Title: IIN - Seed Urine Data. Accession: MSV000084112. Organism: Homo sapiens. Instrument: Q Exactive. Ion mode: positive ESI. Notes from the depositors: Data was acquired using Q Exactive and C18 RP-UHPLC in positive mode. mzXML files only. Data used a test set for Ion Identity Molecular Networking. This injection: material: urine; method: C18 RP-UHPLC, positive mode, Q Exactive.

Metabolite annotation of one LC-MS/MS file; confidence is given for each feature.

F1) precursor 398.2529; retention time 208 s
• 60.081/158 (C3H10N+)
• 85.028/356 (C4H5O2+)
• 114.066/165
• 117.070/156 (C9H9+)
• 119.085/397 (C9H11+)
• 159.117/256 (C12H15+)
• 161.096/273 (C11H13O+)
• 203.143/806 (C14H19O+)
• 204.147/189
• 398.254/1000 (C21H36NO6+ (precursor))
ID: CAR 14:3;O2, C21H35NO6, [M+H]+; acylcarnitine by its class-specific fragments.

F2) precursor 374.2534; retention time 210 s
• 60.081/171 (C3H10N+)
• 85.028/254 (C4H5O2+)
• 93.070/96 (C7H9+)
• 107.085/90 (C8H11+)
• 109.101/268 (C8H13+)
• 127.112/222 (C8H15O+)
• 135.117/313 (C10H15+)
• 153.127/92 (C10H17O+)
• 171.138/103 (C10H19O2+)
• 374.253/1000 (C19H36NO6+ (precursor))
ID: Lipid: CAR 12:1;O2 (C19H35NO6, [M+H]+).

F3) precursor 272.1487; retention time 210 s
• 55.055/228 (C4H7+)
• 67.055/50 (C5H7+)
• 83.086/96 (C6H11+)
• 84.044/456 (C4H6NO+)
• 97.101/346 (C7H13+)
• 102.055/339 (C4H8NO2+)
• 125.096/230 (C8H13O+)
• 130.050/929 (C5H8NO3+)
• 148.060/1000 (C5H10NO4+)
• 272.149/193 (C13H22NO5+ (precursor))
ID: Level 3: related to the [M+H-H2O]+ ion of 3-hydroxylauroyl glutamic acid, CCCCCCCCCC(O)CC(=O)NC(CCC(=O)O)C(=O)O, with -C4H8 (-56.0626 Da). Ion formula C13H22NO5+.

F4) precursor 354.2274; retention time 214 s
• 60.081/155 (C3H10N+)
• 81.070/125 (C6H9+)
• 85.028/1000 (C4H5O2+)
• 100.076/432 (C5H10NO+)
• 105.070/109 (C8H9+)
• 133.101/204 (C10H13+)
• 145.049/192 (C6H9O4+)
• 169.134/186
• 193.122/136 (C12H17O2+)
• 354.227/812 (C19H32NO5+ (precursor))
ID: Lipid: CAR 12:3;O (C19H31NO5, [M+H]+).

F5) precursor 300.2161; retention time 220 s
• 60.081/100 (C3H10N+)
• 69.070/109 (C5H9+)
• 85.028/1000 (C4H5O2+)
• 111.117/110 (C8H15+)
• 121.101/22
• 139.112/155 (C9H15O+)
• 144.102/26
• 171.065/32
• 241.143/119 (C13H21O4+ loss of C3H9N)
• 300.216/309 (C16H30NO4+ (precursor))
ID: [M+H]+ of CAR 9:1, C16H29NO4 (rule-based lipid annotation).

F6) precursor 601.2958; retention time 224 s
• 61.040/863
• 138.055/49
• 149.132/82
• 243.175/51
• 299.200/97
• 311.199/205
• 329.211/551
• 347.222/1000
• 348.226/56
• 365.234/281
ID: No annotation.

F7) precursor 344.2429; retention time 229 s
• 81.070/205 (C6H9+)
• 84.081/559 (C5H10N+)
• 85.028/752 (C4H5O2+)
• 123.117/223 (C9H15+)
• 130.086/417 (C6H12NO2+)
• 135.044/1000 (C8H7O2+)
• 155.143/299 (C10H19O+)
• 183.138/290 (C11H19O2+)
• 285.253/339
• 344.243/868 (C18H34NO5+ (precursor))
ID: [M+H]+ of CAR 11:1;O, C18H33NO5 (rule-based lipid annotation).

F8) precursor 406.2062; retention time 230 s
• 79.054/105 (C6H7+)
• 83.049/139 (C5H7O+)
• 93.070/203 (C7H9+)
• 111.044/232 (C6H7O2+)
• 133.101/96 (C10H13+)
• 135.117/462 (C10H15+)
• 149.133/146 (C11H17+)
• 167.143/153
• 177.127/300 (C12H17O+)
• 195.138/1000 (C12H19O2+)
ID: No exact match. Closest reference: 2-[2-[(Z)-pent-2-enyl]-3-[3,4,5-trihydroxy-6-(hydroxymethyl)oxan-2-yl]oxycyclopentyl]acetic acid, CCC=CCC1C(CC(=O)O)CCC1OC1OC(CO)C(O)C(O)C1O ([M+NH4]+ 392.2279), shifted by +13.9793 (+O -H2). Formula C18H28O9, [M+NH4]+. The link is tentative.

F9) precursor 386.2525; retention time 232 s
• 60.081/203 (C3H10N+)
• 81.070/148 (C6H9+)
• 85.028/858 (C4H5O2+)
• 95.086/162 (C7H11+)
• 105.070/75 (C8H9+)
• 119.086/73 (C9H11+)
• 144.102/80 (C7H14NO2+)
• 161.132/228 (C12H17+)
• 179.143/150 (C12H19O+)
• 386.254/1000 (C20H36NO6+ (precursor))
ID: CAR 13:2;O2, C20H35NO6, [M+H]+; acylcarnitine by its class-specific fragments.

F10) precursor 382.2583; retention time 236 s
• 57.034/208 (C3H5O+)
• 60.081/236 (C3H10N+)
• 85.028/659 (C4H5O2+)
• 95.085/124 (C7H11+)
• 107.086/76 (C8H11+)
• 119.085/114 (C9H11+)
• 144.102/84 (C7H14NO2+)
• 161.132/206 (C12H17+)
• 185.133/89 (C14H17+)
• 382.259/1000 (C21H36NO5+ (precursor))
ID: Lipid: CAR 14:3;O (C21H35NO5, [M+H]+).

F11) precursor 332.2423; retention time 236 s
• 57.070/98 (C4H9+)
• 60.081/121 (C3H10N+)
• 69.070/77 (C5H9+)
• 81.070/83 (C6H9+)
• 85.028/1000 (C4H5O2+)
• 87.044/57 (C4H7O2+)
• 95.086/59 (C7H11+)
• 130.050/65 (C5H8NO3+)
• 145.049/117 (C6H9O4+)
• 332.243/670 (C17H34NO5+ (precursor))
ID: [M+H]+ of CAR 10:0;O, C17H33NO5 (rule-based lipid annotation).

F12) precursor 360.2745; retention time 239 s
• 60.081/116 (C3H10N+)
• 81.070/58 (C6H9+)
• 85.028/1000 (C4H5O2+)
• 93.070/57 (C7H9+)
• 121.101/68 (C9H13+)
• 163.148/74 (C12H19+)
• 181.159/53 (C12H21O+)
• 237.148/43
• 283.190/136 (C16H27O4+ loss of C3H11NO)
• 360.274/580 (C19H38NO5+ (precursor))
ID: acylcarnitine; CAR 12:0;O; C19H37NO5; [M+H]+.

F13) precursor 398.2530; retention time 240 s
• 60.081/219 (C3H10N+)
• 81.070/257 (C6H9+)
• 85.028/697 (C4H5O2+)
• 95.085/245 (C7H11+)
• 107.085/362 (C8H11+)
• 109.101/290 (C8H13+)
• 135.080/208 (C9H11O+)
• 149.132/453 (C11H17+)
• 223.169/381 (C14H23O2+)
• 398.254/1000 (C21H36NO6+ (precursor))
ID: Lipid: CAR 14:3;O2 (C21H35NO6, [M+H]+). Only the carbons, unsaturation and extra oxygens of the chain are known.

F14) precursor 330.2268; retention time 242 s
• 57.070/220 (C4H9+)
• 60.081/195 (C3H10N+)
• 85.028/677 (C4H5O2+)
• 109.101/55 (C8H13+)
• 127.112/310 (C8H15O+)
• 144.102/85 (C7H14NO2+)
• 145.050/49 (C6H9O4+)
• 169.122/47 (C10H17O2+)
• 187.133/54 (C10H19O3+)
• 330.227/1000 (C17H32NO5+ (precursor))
ID: Lipid: CAR 10:1;O (C17H31NO5, [M+H]+). The places of the oxygens and of any double bond are not determined.

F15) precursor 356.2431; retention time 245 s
• 60.081/184 (C3H10N+)
• 67.055/139 (C5H7+)
• 79.054/110 (C6H7+)
• 85.028/273 (C4H5O2+)
• 93.070/148 (C7H9+)
• 107.085/135 (C8H11+)
• 109.101/245 (C8H13+)
• 135.117/396 (C10H15+)
• 153.127/457 (C10H17O+)
• 356.243/1000 (C19H34NO5+ (precursor))
ID: Lipid: CAR 12:2;O (C19H33NO5, [M+H]+). The places of the oxygens and of any double bond are not determined.

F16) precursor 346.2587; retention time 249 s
• 60.081/107 (C3H10N+)
• 69.070/33
• 84.081/73 (C5H10N+)
• 85.028/1000 (C4H5O2+)
• 144.102/42 (C7H14NO2+)
• 145.050/121 (C6H9O4+)
• 149.133/37
• 167.143/71 (C11H19O+)
• 269.174/50 (C15H25O4+ loss of C3H11NO)
• 346.259/727 (C18H36NO5+ (precursor))
ID: acylcarnitine; CAR 11:0;O; C18H35NO5; [M+H]+.

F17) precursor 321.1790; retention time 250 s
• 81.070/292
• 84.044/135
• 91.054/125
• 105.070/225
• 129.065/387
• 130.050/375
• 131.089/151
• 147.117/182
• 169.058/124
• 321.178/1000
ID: Not annotated.

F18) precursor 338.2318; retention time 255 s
• 60.081/89 (C3H10N+)
• 79.054/72 (C6H7+)
• 85.028/1000 (C4H5O2+)
• 93.070/51 (C7H9+)
• 107.085/37
• 144.102/26
• 149.132/146 (C11H17+)
• 177.127/43 (C12H17O+)
• 279.158/172 (C16H23O4+ loss of C3H9N)
• 338.232/442 (C19H32NO4+ (precursor))
ID: Lipid: CAR 12:3 (C19H31NO4, [M+H]+).

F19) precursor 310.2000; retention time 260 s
• 81.070/75 (C6H9+)
• 85.028/1000 (C4H5O2+)
• 93.070/102 (C7H9+)
• 95.086/64 (C7H11+)
• 105.070/72 (C8H9+)
• 107.086/63 (C8H11+)
• 121.101/105 (C9H13+)
• 149.096/59 (C10H13O+)
• 251.127/80 (C14H19O4+ loss of C3H9N)
• 310.202/319 (C17H28NO4+ (precursor))
ID: [M+H]+ of CAR 10:3, C17H27NO4 (rule-based lipid annotation). Double-bond position and branching are not determined.

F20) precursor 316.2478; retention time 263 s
• 60.081/96 (C3H10N+)
• 77.006/20
• 85.028/1000 (C4H5O2+)
• 86.032/32
• 137.132/63
• 144.102/21 (C7H14NO2+)
• 155.143/23 (C10H19O+)
• 257.175/114 (C14H25O4+ loss of C3H9N)
• 316.248/363 (C17H34NO4+ (precursor))
ID: Lipid CAR 10:0 (C17H33NO4, [M+H]+), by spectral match. Class: acylcarnitine.

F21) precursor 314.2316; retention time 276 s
• 60.081/73 (C3H10N+)
• 69.070/59 (C5H9+)
• 81.070/56 (C6H9+)
• 83.086/49 (C6H11+)
• 85.028/1000 (C4H5O2+)
• 95.086/63 (C7H11+)
• 149.060/233 (C9H9O2+)
• 153.128/94 (C10H17O+)
• 255.159/132 (C14H23O4+ loss of C3H9N)
• 314.232/378 (C17H32NO4+ (precursor))
ID: Fragments are those of a acylcarnitine. Mass fits CAR 10:1, C17H31NO4, as [M+H]+.

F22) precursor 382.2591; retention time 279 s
• 60.081/246 (C3H10N+)
• 81.070/147 (C6H9+)
• 85.028/552 (C4H5O2+)
• 93.070/118 (C7H9+)
• 95.085/176 (C7H11+)
• 109.101/131 (C8H13+)
• 119.085/185 (C9H11+)
• 161.132/268 (C12H17+)
• 232.118/933 (C10H18NO5+)
• 382.259/1000 (C21H36NO5+ (precursor))
ID: acylcarnitine; CAR 14:3;O; C21H35NO5; [M+H]+. The places of the oxygens and of any double bond are not determined.

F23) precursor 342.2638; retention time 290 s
• 60.081/91 (C3H10N+)
• 81.070/138 (C6H9+)
• 85.028/1000 (C4H5O2+)
• 95.085/81 (C7H11+)
• 109.101/55 (C8H13+)
• 121.101/71 (C9H13+)
• 138.022/106
• 181.159/52 (C12H21O+)
• 283.190/123 (C16H27O4+ loss of C3H9N)
• 342.264/575 (C19H36NO4+ (precursor))
ID: [M+H]+ of CAR 12:1, C19H35NO4 (rule-based lipid annotation).

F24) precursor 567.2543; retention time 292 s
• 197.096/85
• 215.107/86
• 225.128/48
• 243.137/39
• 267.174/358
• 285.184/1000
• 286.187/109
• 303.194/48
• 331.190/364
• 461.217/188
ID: Not annotated.

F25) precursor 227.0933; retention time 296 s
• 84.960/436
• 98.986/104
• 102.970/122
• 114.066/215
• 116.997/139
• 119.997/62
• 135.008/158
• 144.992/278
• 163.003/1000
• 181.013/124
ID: Not annotated.

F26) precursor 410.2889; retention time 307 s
• 60.081/199 (C3H10N+)
• 81.070/84 (C6H9+)
• 85.029/479 (C4H5O2+)
• 91.054/76 (C7H7+)
• 109.101/68 (C8H13+)
• 119.085/419 (C9H11+)
• 123.117/77 (C9H15+)
• 133.101/225 (C10H13+)
• 189.164/379 (C14H21+)
• 410.290/1000 (C23H40NO5+ (precursor))
ID: Level 3: CAR 16:3;O | C23H39NO5 | [M+H]+.

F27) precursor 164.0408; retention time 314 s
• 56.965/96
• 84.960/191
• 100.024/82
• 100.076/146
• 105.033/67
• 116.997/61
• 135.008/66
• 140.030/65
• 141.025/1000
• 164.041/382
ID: Not annotated.

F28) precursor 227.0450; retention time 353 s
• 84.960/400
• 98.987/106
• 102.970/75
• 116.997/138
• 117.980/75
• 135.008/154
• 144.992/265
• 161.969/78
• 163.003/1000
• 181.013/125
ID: No annotation.

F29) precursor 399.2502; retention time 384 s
• 55.055/340 (C4H7+)
• 57.070/758 (C4H9+ (piece *CCCC))
• 59.050/54 (C3H7O+)
• 83.086/347 (C6H11+)
• 98.984/229 (H4O4P+)
• 101.096/508 (C6H13O+ (piece *CCOCCCC))
• 143.010/191 (C2H8O5P+)
• 199.073/1000 (C6H16O5P+)
• 200.076/48
• 299.162/283 (C12H28O6P+ (piece *OP(=O)(OCCOCCCC)OCCOCCCC))
ID: [M+H]+ of C18H39O7P: Tri(butoxyethyl)phosphate, CCCCOCCOP(=O)(OCCOCCCC)OCCOCCCC. Likely class: Organic phosphoric acids and derivatives. Confidence 0.97.
Candidates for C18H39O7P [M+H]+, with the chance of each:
- 0.97 Tri(butoxyethyl)phosphate, CCCCOCCOP(=O)(OCCOCCCC)OCCOCCCC
- 0.03 not listed

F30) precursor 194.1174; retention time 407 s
• 58.066/161 (C3H8N+)
• 111.969/58
• 116.997/62
• 135.008/69
• 135.044/594 (C8H7O2+ loss of C3H9N)
• 152.933/68
• 152.973/45
• 153.066/200
• 170.945/190
• 194.117/1000 (C11H16NO2+ (precursor))
ID: Composition C11H16NO2+; not identified further. Confidence 0.96.

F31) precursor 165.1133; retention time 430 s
• 83.060/623 (C4H7N2+ loss of C4H6N2)
• 107.060/168 (C6H7N2+ loss of C2H6N2)
• 108.044/133
• 120.081/838
• 124.087/1000 (C6H10N3+ loss of C2H3N)
• 125.082/248 (C5H9N4+ loss of C3H4)
• 142.967/452
• 147.044/184
• 148.087/565 (C8H10N3+ loss of NH3)
• 165.114/680 (C8H13N4+ (precursor))
ID: Composition C8H13N4+; not identified further. Confidence 0.94.

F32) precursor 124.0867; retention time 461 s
• 56.965/17
• 79.018/23
• 81.014/22
• 83.060/57 (C4H7N2+ loss of C2H3N)
• 84.045/17
• 90.020/18
• 96.068/17
• 97.076/36 (C5H9N2+ loss of HCN)
• 107.060/33 (C6H7N2+ loss of NH3)
• 124.087/1000 (C6H10N3+ (precursor))
ID: Composition C6H10N3+; not identified further. Likely class: Diazines. Confidence 1.00.

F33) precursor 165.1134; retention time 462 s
• 59.061/188 (C2H7N2+)
• 83.060/747 (C4H7N2+ loss of C4H6N2)
• 107.060/229 (C6H7N2+ loss of C2H6N2)
• 115.964/165
• 120.081/579
• 124.087/1000 (C6H10N3+ loss of C2H3N)
• 125.082/335 (C5H9N4+ loss of C3H4)
• 142.967/327
• 148.087/596 (C8H10N3+ loss of NH3)
• 165.114/725 (C8H13N4+ (precursor))
ID: Composition C8H13N4+; not identified further. Confidence 0.94.

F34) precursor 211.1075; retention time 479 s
• 68.050/11 (C4H6N+)
• 70.065/186 (C4H8N+)
• 86.060/185 (C4H8NO+)
• 98.060/73 (C5H8NO+)
• 114.055/58 (C5H8NO2+ loss of C5H7NO)
• 119.957/17
• 164.082/14
• 165.102/5
• 194.092/22
• 211.108/1000 (C10H15N2O3+ (precursor))
ID: Composition C10H15N2O3+; not identified further. Likely class: Carboxylic acids and derivatives. Confidence 1.00.

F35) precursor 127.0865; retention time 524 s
• 59.061/514 (C2H7N2+ loss of C4H4O)
• 69.034/243 (C4H5O+ loss of C2H6N2)
• 82.065/360 (C5H8N+ loss of CH3NO)
• 84.081/185 (C5H10N+ loss of HNCO)
• 85.040/364 (C3H5N2O+ loss of C3H6)
• 85.076/657 (C4H9N2+ loss of C2H2O)
• 86.060/402 (C4H8NO+ loss of C2H3N)
• 108.044/453
• 110.060/244 (C6H8NO+ loss of NH3)
• 127.087/1000 (C6H11N2O+ (precursor))
ID: Composition C6H11N2O+; not identified further. Confidence 0.99.

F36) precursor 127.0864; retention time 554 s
• 58.066/189 (C3H8N+ loss of C3H3NO)
• 59.061/602 (C2H7N2+ loss of C4H4O)
• 69.034/284 (C4H5O+ loss of C2H6N2)
• 82.065/140 (C5H8N+ loss of CH3NO)
• 85.040/264 (C3H5N2O+ loss of C3H6)
• 85.076/754 (C4H9N2+ loss of C2H2O)
• 86.060/206 (C4H8NO+ loss of C2H3N)
• 99.092/159 (C5H11N2+ loss of CO)
• 108.044/146
• 127.087/1000 (C6H11N2O+ (precursor))
ID: Composition C6H11N2O+; not identified further. Confidence 1.00.

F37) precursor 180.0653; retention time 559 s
• 95.049/33
• 105.033/1000 (C7H5O+ loss of C2H5NO2)
• 106.037/39
• 116.972/108
• 135.055/27
• 138.102/38
• 139.988/39
ID: Composition C9H10NO3+; not identified further. Likely class: Benzene and substituted derivatives. Confidence 1.00.

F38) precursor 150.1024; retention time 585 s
• 67.029/238 (C3H3N2+ loss of C5H9N)
• 86.060/187
• 91.054/175 (C7H7+ loss of CH5N3)
• 109.076/259 (C6H9N2+ loss of C2H3N)
• 110.060/47
• 110.084/141
• 123.092/38 (C7H11N2+ loss of HCN)
• 133.076/147 (C8H9N2+ loss of NH3)
• 134.071/43 (C7H8N3+ loss of CH4)
• 150.102/1000 (C8H12N3+ (precursor))
ID: Composition C8H12N3+; not identified further. Confidence 0.99.

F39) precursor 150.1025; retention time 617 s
• 67.029/650 (C3H3N2+ loss of C5H9N)
• 68.050/60 (C4H6N+ loss of C4H6N2)
• 69.045/45 (C3H5N2+ loss of C5H7N)
• 78.114/38
• 86.060/192
• 91.054/258 (C7H7+ loss of CH5N3)
• 109.076/277 (C6H9N2+ loss of C2H3N)
• 110.084/192
• 133.076/223 (C8H9N2+ loss of NH3)
• 150.102/1000 (C8H12N3+ (precursor))
ID: Composition C8H12N3+; not identified further. Confidence 0.99.

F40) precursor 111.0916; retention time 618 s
• 55.055/12 (C4H7+ loss of C2H4N2)
• 68.050/29 (C4H6N+ loss of C2H5N)
• 69.045/34 (C3H5N2+ loss of C3H6)
• 70.065/154 (C4H8N+ loss of C2H3N)
• 71.061/12 (C3H7N2+ loss of C3H4)
• 83.049/15
• 83.060/26 (C4H7N2+ loss of C2H4)
• 88.004/55
• 97.010/41
• 111.092/1000 (C6H11N2+ (precursor))
ID: Composition C6H11N2+; not identified further. Confidence 1.00.

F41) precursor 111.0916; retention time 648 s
• 56.050/7 (C3H6N+ loss of C3H5N)
• 68.050/8 (C4H6N+ loss of C2H5N)
• 69.045/28 (C3H5N2+ loss of C3H6)
• 70.065/171 (C4H8N+ loss of C2H3N)
• 71.061/8 (C3H7N2+ loss of C3H4)
• 83.060/13 (C4H7N2+ loss of C2H4)
• 88.004/39
• 94.065/11 (C6H8N+ loss of NH3)
• 97.010/25
• 111.092/1000 (C6H11N2+ (precursor))
ID: Composition C6H11N2+; not identified further. Confidence 1.00.
